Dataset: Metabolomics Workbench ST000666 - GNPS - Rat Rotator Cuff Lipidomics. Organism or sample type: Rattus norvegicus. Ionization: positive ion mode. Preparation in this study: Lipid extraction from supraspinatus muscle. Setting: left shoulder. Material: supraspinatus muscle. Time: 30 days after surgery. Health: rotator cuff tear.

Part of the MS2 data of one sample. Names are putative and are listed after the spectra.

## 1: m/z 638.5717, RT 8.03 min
265.253 3
313.274 4 C19H37O3+
337.274 8 C21H37O3+
339.289 88 C21H39O3+
341.306 10 C21H41O3+
365.306 4 C23H41O3+
603.533 100 C39H71O4+ (H2O + NH3 lost)
621.545 16 C39H73O5+ (NH3 lost)
638.570 38 C39H76NO5+ precursor
## 2: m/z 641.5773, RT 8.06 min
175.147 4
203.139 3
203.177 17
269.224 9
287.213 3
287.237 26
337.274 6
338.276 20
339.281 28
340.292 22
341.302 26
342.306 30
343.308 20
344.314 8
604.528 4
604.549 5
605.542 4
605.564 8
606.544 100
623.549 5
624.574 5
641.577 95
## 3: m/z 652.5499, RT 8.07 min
239.241 1
245.225 1
263.237 4 C18H31O+
268.264 1 C17H34NO+
269.226 1 C20H29+
287.237 2 C20H31O+
337.274 1 C21H37O3+
338.277 4
339.283 4
340.289 5
341.298 5
342.307 4
343.312 3
344.314 2 C20H42NO3+
353.270 1 C21H37O4+
355.285 21 C21H39O4+
379.285 26 C23H39O4+
381.302 4
383.316 3 C23H43O4+
407.315 8 C25H43O4+
409.332 2 C25H45O4+
547.472 11 C35H63O4+ (C4H11NO2 lost)
575.503 12 C37H67O4+ (C2H7NO2 lost)
604.542 2
605.539 1
606.545 20 C38H72NO4+ (CH2O2 lost)
616.602 1
624.564 1
634.632 4
641.521 2
641.578 13
652.549 100 C39H74NO6+ precursor
## 4: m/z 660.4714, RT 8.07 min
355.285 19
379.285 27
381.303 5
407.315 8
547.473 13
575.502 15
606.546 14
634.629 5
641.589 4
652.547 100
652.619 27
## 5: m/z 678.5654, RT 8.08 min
263.238 3 C18H31O+
379.285 20 C23H39O4+
381.301 33 C23H41O4+
407.317 25 C25H43O4+
573.488 24 C37H65O4+ (C4H11NO2 lost)
601.519 13 C39H69O4+ (C2H7NO2 lost)
643.529 1
661.538 7 C41H73O6+ (NH3 lost)
667.528 25
667.639 1
678.567 100 C41H76NO6+ precursor

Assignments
1 (638.5717): Lipid: DG 18:1_18:1 (C39H72O5, [M+NH4]+).
2 (641.5773): Unassigned.
3 (652.5499): Composition C39H74NO6+; not identified further. Class: Glycerolipids.
4 (660.4714): No annotation.
5 (678.5654): Ion C41H76NO6+, likely [M+NH4]+ of C41H72O6; structure open. Class: Glycerolipids. Estimated probability 0.97.
